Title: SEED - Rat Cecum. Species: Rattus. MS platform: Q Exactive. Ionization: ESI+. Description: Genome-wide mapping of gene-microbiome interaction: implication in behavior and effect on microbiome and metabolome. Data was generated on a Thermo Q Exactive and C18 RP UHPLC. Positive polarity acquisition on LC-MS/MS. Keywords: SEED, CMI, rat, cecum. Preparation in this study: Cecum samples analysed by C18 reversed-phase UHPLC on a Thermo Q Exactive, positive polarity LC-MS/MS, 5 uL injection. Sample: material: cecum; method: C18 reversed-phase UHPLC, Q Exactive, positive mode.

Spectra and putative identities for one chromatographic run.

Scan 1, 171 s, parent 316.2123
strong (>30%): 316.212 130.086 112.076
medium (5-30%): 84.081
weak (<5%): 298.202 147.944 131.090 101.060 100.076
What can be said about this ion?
Ion C16H30NO5+, likely [M+H]+ of C16H29NO5; structure open. Confidence 0.73.
Assigned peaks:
84.081 = C5H10N+
112.076 = C6H10NO+
130.086 = C6H12NO2+
316.212 = C16H30NO5+ (precursor)

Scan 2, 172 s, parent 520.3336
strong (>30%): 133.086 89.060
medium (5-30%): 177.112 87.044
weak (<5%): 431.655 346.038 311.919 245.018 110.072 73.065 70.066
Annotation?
undecaethylene glycol, C22H46O12, [M+NH4]+, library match (level 2). SMILES OCCOCCOCCOCCOCCOCCOCCOCCOCCOCCOCCO.
Assigned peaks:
73.065 = C4H9O+
87.044 = C4H7O2+
89.060 = C4H9O2+ from *CCOCCO
133.086 = C6H13O3+ from *CCOCCOCCO
177.112 = C8H17O4+ from *CCOCCOCCOCCO

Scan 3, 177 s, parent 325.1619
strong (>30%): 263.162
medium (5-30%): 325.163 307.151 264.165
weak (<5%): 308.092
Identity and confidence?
Ion C15H26NaO6+, likely [M+Na]+ of C15H26O6; structure open. Confidence 0.99.
Assigned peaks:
263.162 = C14H24NaO3+ (loss of CH2O3)
307.151 = C15H24NaO5+ (loss of H2O)
325.163 = C15H26NaO6+ (precursor)

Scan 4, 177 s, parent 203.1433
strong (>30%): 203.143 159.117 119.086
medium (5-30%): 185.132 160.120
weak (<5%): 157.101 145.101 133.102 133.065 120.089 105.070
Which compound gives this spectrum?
Ion formula C14H19O+; adduct and structure open. Confidence 0.99.
Assigned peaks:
119.086 = C9H11+ (loss of C5H8O)
133.065 = C9H9O+ (loss of C5H10)
159.117 = C12H15+ (loss of C2H4O)
185.132 = C14H17+ (loss of H2O)
203.143 = C14H19O+ (precursor)

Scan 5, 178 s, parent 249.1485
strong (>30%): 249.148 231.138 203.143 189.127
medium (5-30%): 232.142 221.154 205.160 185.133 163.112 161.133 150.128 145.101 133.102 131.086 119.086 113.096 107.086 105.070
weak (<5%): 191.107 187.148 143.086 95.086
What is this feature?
Ion formula C15H21O3+; adduct and structure open. Confidence 1.00.
Assigned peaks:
95.086 = C7H11+
105.070 = C8H9+
107.086 = C8H11+
113.096 = C7H13O+
119.086 = C9H11+
131.086 = C10H11+
133.102 = C10H13+
143.086 = C11H11+
145.101 = C11H13+
161.133 = C12H17+ (loss of C3H4O3)
163.112 = C11H15O+ (loss of C4H6O2)
185.133 = C14H17+ (loss of CH2O2 + H2O)
187.148 = C14H19+ (loss of CH2O3)
189.127 = C13H17O+ (loss of C2H4O2)
191.107 = C12H15O2+ (loss of C3H6O)
203.143 = C14H19O+ (loss of CH2O2)
221.154 = C14H21O2+ (loss of CO)
231.138 = C15H19O2+ (loss of H2O)
249.148 = C15H21O3+ (precursor)

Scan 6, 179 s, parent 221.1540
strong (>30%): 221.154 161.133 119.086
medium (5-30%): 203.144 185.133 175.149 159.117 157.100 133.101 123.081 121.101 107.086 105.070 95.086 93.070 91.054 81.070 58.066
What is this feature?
Ion formula C14H21O2+; adduct and structure open. Confidence 1.00.
Assigned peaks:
81.070 = C6H9+
91.054 = C7H7+
93.070 = C7H9+
95.086 = C7H11+
105.070 = C8H9+
107.086 = C8H11+
119.086 = C9H11+
121.101 = C9H13+
123.081 = C8H11O+ (loss of C6H10O)
133.101 = C10H13+ (loss of C4H8O2)
157.100 = C12H13+ (loss of C2H8O2)
159.117 = C12H15+ (loss of C2H6O2)
161.133 = C12H17+ (loss of C2H4O2)
175.149 = C13H19+ (loss of CH2O2)
185.133 = C14H17+ (loss of 2 H2O)
203.144 = C14H19O+ (loss of H2O)
221.154 = C14H21O2+ (precursor)

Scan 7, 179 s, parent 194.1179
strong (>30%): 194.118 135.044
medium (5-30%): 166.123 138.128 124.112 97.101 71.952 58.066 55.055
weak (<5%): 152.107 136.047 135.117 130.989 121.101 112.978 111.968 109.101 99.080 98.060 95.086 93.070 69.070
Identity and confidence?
Ion formula C11H16NO2+; adduct and structure open. Confidence 0.94.
Assigned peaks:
55.055 = C4H7+
58.066 = C3H8N+
69.070 = C5H9+
93.070 = C7H9+
97.101 = C7H13+ (loss of C4H3NO2)
98.060 = C5H8NO+ (loss of C6H8O)
99.080 = C6H11O+ (loss of C5H5NO)
109.101 = C8H13+ (loss of C3H3NO2)
124.112 = C8H14N+ (loss of C3H2O2)
135.044 = C8H7O2+ (loss of C3H9N)
135.117 = C10H15+ (loss of CHNO2)
138.128 = C9H16N+ (loss of C2O2)
152.107 = C9H14NO+ (loss of C2H2O)
166.123 = C10H16NO+ (loss of CO)
194.118 = C11H16NO2+ (precursor)
Candidates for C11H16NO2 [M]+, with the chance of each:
(3-carboxyphenyl)methyl-trimethylazanium, C[N+](C)(C)Cc1cccc(C(=O)O)c1 (0.30)
(4-carboxyphenyl)methyl-trimethylazanium, C[N+](C)(C)Cc1ccc(C(=O)O)cc1 (0.12)
none of these (0.58)

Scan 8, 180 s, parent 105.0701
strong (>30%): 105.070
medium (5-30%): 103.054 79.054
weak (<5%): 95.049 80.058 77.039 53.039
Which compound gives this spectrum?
Ion formula C8H9+; adduct and structure open. Confidence 1.00.
Assigned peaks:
53.039 = C4H5+ (loss of C4H4)
79.054 = C6H7+ (loss of C2H2)
105.070 = C8H9+ (precursor)

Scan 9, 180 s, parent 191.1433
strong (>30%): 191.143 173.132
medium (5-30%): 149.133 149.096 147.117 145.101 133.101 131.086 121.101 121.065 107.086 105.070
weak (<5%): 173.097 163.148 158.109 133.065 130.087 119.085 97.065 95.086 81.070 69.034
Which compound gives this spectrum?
Ion formula C13H19O+; adduct and structure open. Confidence 1.00.
Assigned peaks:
69.034 = C4H5O+
81.070 = C6H9+
95.086 = C7H11+ (loss of C6H8O)
97.065 = C6H9O+ (loss of C7H10)
105.070 = C8H9+ (loss of C5H10O)
107.086 = C8H11+ (loss of C5H8O)
119.085 = C9H11+ (loss of C4H8O)
121.065 = C8H9O+ (loss of C5H10)
121.101 = C9H13+ (loss of C4H6O)
131.086 = C10H11+ (loss of C3H8O)
133.065 = C9H9O+ (loss of C4H10)
133.101 = C10H13+ (loss of C3H6O)
145.101 = C11H13+ (loss of C2H6O)
147.117 = C11H15+ (loss of C2H4O)
149.096 = C10H13O+ (loss of C3H6)
149.133 = C11H17+ (loss of C2H2O)
163.148 = C12H19+ (loss of CO)
173.132 = C13H17+ (loss of H2O)
191.143 = C13H19O+ (precursor)

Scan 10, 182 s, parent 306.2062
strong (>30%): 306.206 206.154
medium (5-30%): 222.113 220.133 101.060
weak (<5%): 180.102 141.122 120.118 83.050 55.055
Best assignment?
Ion formula C18H28NO3+; adduct and structure open. Confidence 0.97.
Assigned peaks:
55.055 = C4H7+
83.050 = C5H7O+
101.060 = C5H9O2+
180.102 = C10H14NO2+
206.154 = C13H20NO+
220.133 = C13H18NO2+ (loss of C5H10O)
222.113 = C12H16NO3+ (loss of C6H12)
306.206 = C18H28NO3+ (precursor)

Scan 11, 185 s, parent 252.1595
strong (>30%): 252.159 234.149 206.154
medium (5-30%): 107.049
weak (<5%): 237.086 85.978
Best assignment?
Ion formula C14H22NO3+; adduct and structure open. Confidence 0.99.
Assigned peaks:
107.049 = C7H7O+
206.154 = C13H20NO+ (loss of CH2O2)
234.149 = C14H20NO2+ (loss of H2O)
252.159 = C14H22NO3+ (precursor)
Candidates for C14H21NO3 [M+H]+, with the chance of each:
CCN1C(=O)C2C3CC4C(OC1(C(C)C)C42)C3O (0.07)
2-hydroxy-2-(4-methoxyphenyl)-N-(3-methylbutyl)acetamide, COc1ccc(C(O)C(=O)NCCC(C)C)cc1 (0.04)
CCCCN1CCC2C=CCC(C(=O)O)C2C1=O (0.04)
none of these (0.85)

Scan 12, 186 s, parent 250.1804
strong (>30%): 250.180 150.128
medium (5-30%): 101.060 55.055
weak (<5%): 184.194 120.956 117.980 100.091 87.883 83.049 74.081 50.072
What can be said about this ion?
Ion formula C15H24NO2+; adduct and structure open. Confidence 1.00.
Assigned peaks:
55.055 = C4H7+
83.049 = C5H7O+
101.060 = C5H9O2+
150.128 = C10H16N+
250.180 = C15H24NO2+ (precursor)

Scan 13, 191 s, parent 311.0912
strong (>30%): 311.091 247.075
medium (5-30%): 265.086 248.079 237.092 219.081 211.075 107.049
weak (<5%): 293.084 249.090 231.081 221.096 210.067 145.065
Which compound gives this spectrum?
Ion C18H15O5+, likely [M+H]+ of C18H14O5; structure open. Confidence 0.97.
Assigned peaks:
107.049 = C7H7O+
211.075 = C14H11O2+
219.081 = C16H11O+ (loss of C2H4O4)
237.092 = C16H13O2+ (loss of C2H2O3)
247.075 = C17H11O2+ (loss of CH2O2 + H2O)
249.090 = C17H13O2+ (loss of CH2O3)
265.086 = C17H13O3+ (loss of CH2O2)
311.091 = C18H15O5+ (precursor)

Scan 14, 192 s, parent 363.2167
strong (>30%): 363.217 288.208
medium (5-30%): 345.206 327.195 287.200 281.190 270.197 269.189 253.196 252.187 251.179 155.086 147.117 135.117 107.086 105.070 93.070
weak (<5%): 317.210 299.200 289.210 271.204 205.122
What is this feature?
Ion C21H31O5+, likely [M+H]+ of C21H30O5; structure open. Confidence 0.91.
Assigned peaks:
93.070 = C7H9+
105.070 = C8H9+
107.086 = C8H11+
135.117 = C10H15+
147.117 = C11H15+
155.086 = C12H11+
205.122 = C13H17O2+
251.179 = C19H23+
252.187 = C19H24+•
253.196 = C19H25+
269.189 = C19H25O+ (loss of C2H6O4)
270.197 = C19H26O+•
281.190 = C20H25O+ (loss of CH6O4)
287.200 = C19H27O2+ (loss of C2H4O3)
288.208 = C19H28O2+•
299.200 = C20H27O2+ (loss of CH2O2 + H2O)
317.210 = C20H29O3+ (loss of CH2O2)
327.195 = C21H27O3+ (loss of 2 H2O)
345.206 = C21H29O4+ (loss of H2O)
363.217 = C21H31O5+ (precursor)
Candidates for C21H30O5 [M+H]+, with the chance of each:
CC12CCC(=O)C=C1CCC1C2C(O)CC2(C)C(C(O)C(=O)O)CCC12 (0.14)
CC(=O)C1CCC2C3CCC4CC(O)CCC4(C)C3C(=O)CC12C(=O)O (0.08)
CC12CCC3C(CCC4=CC(=O)CC(O)C43C)C1CCC2C(=O)C(O)O (0.04)
none of these (0.74)

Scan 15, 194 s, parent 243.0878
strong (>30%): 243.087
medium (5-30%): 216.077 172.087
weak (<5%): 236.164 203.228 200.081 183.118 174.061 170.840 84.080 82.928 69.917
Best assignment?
[M+H]+ of C12H10N4O2: lumichrome, Cc1cc2nc3[nH]c(=O)[nH]c(=O)c3nc2cc1C. Likely class: Pteridines and derivatives. Confidence 0.92.
Assigned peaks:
172.087 = C10H10N3+ (loss of C2HNO2)
200.081 = C11H10N3O+ (loss of HNCO)
216.077 = C11H10N3O2+ (loss of HCN)
243.087 = C12H11N4O2+ (precursor)
Candidates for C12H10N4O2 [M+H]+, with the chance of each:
lumichrome, Cc1cc2nc3[nH]c(=O)[nH]c(=O)c3nc2cc1C (0.92)
none of these (0.08)

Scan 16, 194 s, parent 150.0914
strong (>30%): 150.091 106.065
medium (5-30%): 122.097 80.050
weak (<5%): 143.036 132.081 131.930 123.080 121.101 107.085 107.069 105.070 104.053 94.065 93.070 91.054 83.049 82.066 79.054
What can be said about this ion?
Ion formula C9H12NO+; adduct and structure open. Confidence 1.00.
Assigned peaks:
79.054 = C6H7+ (loss of C3H5NO)
80.050 = C5H6N+ (loss of C4H6O)
83.049 = C5H7O+ (loss of C4H5N)
93.070 = C7H9+ (loss of C2H3NO)
94.065 = C6H8N+ (loss of C3H4O)
105.070 = C8H9+ (loss of CH3NO)
106.065 = C7H8N+ (loss of C2H4O)
107.085 = C8H11+ (loss of HNCO)
122.097 = C8H12N+ (loss of CO)
132.081 = C9H10N+ (loss of H2O)
150.091 = C9H12NO+ (precursor)

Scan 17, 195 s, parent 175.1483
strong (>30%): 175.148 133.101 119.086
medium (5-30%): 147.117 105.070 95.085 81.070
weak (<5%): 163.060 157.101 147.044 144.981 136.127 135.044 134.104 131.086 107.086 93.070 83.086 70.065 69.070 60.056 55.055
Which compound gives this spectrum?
Ion formula C13H19+; adduct and structure open. Confidence 1.00.
Assigned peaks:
69.070 = C5H9+
81.070 = C6H9+ (loss of C7H10)
95.085 = C7H11+ (loss of C6H8)
105.070 = C8H9+ (loss of C5H10)
119.086 = C9H11+ (loss of C4H8)
133.101 = C10H13+ (loss of C3H6)
147.117 = C11H15+ (loss of C2H4)
175.148 = C13H19+ (precursor)
Candidates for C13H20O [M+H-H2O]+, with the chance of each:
2,5,5-trimethyl-1,3,6,7-tetrahydronaphthalen-2-ol, CC1(O)CC=C2C(=CCCC2(C)C)C1 (0.12)
CC1=CC2=CC(O)CC(C)(C)C2CC1 (in silico) (0.03)
none of these (0.85)

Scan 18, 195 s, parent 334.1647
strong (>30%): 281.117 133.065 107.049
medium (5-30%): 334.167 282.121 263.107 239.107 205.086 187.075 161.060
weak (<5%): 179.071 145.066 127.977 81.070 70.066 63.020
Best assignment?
Ion C18H24NO5+, likely [M+NH4]+ of C18H20O5; structure open. Confidence 0.98.
Assigned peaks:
107.049 = C7H7O+
133.065 = C9H9O+
145.066 = C10H9O+
161.060 = C10H9O2+
187.075 = C12H11O2+
205.086 = C12H13O3+
239.107 = C16H15O2+ (loss of C2H9NO3)
263.107 = C18H15O2+ (loss of H9NO3)
281.117 = C18H17O3+ (loss of 2 H2O + NH3)
334.167 = C18H24NO5+ (precursor)

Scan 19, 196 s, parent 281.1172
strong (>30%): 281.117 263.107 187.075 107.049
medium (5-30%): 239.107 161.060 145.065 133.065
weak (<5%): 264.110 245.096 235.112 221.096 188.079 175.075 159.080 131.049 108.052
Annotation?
Ion formula C18H17O3+; adduct and structure open. Confidence 1.00.
Assigned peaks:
107.049 = C7H7O+
133.065 = C9H9O+
145.065 = C10H9O+
159.080 = C11H11O+
161.060 = C10H9O2+
187.075 = C12H11O2+ (loss of C6H6O)
235.112 = C17H15O+ (loss of CH2O2)
239.107 = C16H15O2+ (loss of C2H2O)
263.107 = C18H15O2+ (loss of H2O)
281.117 = C18H17O3+ (precursor)

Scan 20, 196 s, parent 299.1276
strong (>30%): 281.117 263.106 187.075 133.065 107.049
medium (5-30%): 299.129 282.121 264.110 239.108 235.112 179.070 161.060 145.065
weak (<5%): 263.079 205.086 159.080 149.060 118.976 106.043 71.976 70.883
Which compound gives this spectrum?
C18H18O4, seen as [M+H]+. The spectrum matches Enterolactone, O=C1OCC(Cc2cccc(O)c2)C1Cc1cccc(O)c1 (MSI level 2).
Assigned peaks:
107.049 = C7H7O+ from *Cc1cccc(O)c1
133.065 = C9H9O+
145.065 = C10H9O+
149.060 = C9H9O2+
159.080 = C11H11O+
161.060 = C10H9O2+
179.070 = C10H11O3+
187.075 = C12H11O2+
205.086 = C12H13O3+ (loss of C6H6O)
235.112 = C17H15O+ (loss of CH2O2 + H2O)
263.106 = C18H15O2+ (loss of 2 H2O)
281.117 = C18H17O3+ (loss of H2O)
299.129 = C18H19O4+ (precursor)

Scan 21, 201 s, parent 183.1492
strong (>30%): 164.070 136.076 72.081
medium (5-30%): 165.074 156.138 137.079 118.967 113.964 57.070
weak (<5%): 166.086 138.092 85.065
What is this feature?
Ion formula C10H19N2O+; adduct and structure open. Confidence 0.98.
Assigned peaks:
57.070 = C4H9+
72.081 = C4H10N+
156.138 = C9H18NO+ (loss of HCN)

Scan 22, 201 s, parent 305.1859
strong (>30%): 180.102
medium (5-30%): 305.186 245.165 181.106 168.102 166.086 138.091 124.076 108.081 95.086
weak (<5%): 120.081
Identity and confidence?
Ion formula C17H25N2O3+; adduct and structure open. Confidence 0.98.
Assigned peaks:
95.086 = C7H11+
108.081 = C7H10N+
124.076 = C7H10NO+
138.091 = C8H12NO+
166.086 = C9H12NO2+
168.102 = C9H14NO2+
180.102 = C10H14NO2+
245.165 = C15H21N2O+ (loss of C2H4O2)
305.186 = C17H25N2O3+ (precursor)

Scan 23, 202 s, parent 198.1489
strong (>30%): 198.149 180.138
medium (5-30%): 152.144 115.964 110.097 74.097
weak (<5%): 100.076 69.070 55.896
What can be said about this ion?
Ion formula C11H20NO2+; adduct and structure open. Confidence 0.99.
Assigned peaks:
69.070 = C5H9+
74.097 = C4H12N+
100.076 = C5H10NO+ (loss of C6H10O)
110.097 = C7H12N+ (loss of C4H8O2)
152.144 = C10H18N+ (loss of CH2O2)
180.138 = C11H18NO+ (loss of H2O)
198.149 = C11H20NO2+ (precursor)

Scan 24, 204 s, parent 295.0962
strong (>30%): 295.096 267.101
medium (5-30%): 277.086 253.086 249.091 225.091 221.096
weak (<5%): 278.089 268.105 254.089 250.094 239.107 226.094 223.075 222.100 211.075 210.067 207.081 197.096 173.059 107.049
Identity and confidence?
Ion formula C18H15O4+; adduct and structure open. Confidence 1.00.
Assigned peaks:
107.049 = C7H7O+
207.081 = C15H11O+ (loss of C3H4O3)
221.096 = C16H13O+ (loss of C2H2O3)
225.091 = C15H13O2+ (loss of C3H2O2)
239.107 = C16H15O2+ (loss of C2O2)
249.091 = C17H13O2+ (loss of CH2O2)
253.086 = C16H13O3+ (loss of C2H2O)
267.101 = C17H15O3+ (loss of CO)
277.086 = C18H13O3+ (loss of H2O)
295.096 = C18H15O4+ (precursor)

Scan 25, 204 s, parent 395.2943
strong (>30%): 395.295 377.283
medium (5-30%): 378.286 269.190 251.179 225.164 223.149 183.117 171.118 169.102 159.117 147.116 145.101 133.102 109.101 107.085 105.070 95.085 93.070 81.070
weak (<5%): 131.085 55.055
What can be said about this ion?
Ion formula C27H39O2+; adduct and structure open. Likely class: Steroids and steroid derivatives. Confidence 1.00.
Assigned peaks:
55.055 = C4H7+
81.070 = C6H9+
93.070 = C7H9+
95.085 = C7H11+
105.070 = C8H9+
107.085 = C8H11+
109.101 = C8H13+
131.085 = C10H11+
133.102 = C10H13+
145.101 = C11H13+
147.116 = C11H15+
159.117 = C12H15+
169.102 = C13H13+
171.118 = C13H15+
183.117 = C14H15+
223.149 = C17H19+
225.164 = C17H21+
251.179 = C19H23+
269.190 = C19H25O+
377.283 = C27H37O+ (loss of H2O)
395.295 = C27H39O2+ (precursor)
Candidates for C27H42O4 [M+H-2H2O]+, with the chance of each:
Cryptogenin, CC(CO)CCC(=O)C(C)C1C(=O)CC2C3CC=C4CC(O)CCC4(C)C3CCC21C (0.17)
CC(CO)CCC(=O)C(C)C1CCC2C3CC=C4CC(O)CCC4(C)C3CC(=O)C12C (0.03)
none of these (0.80)
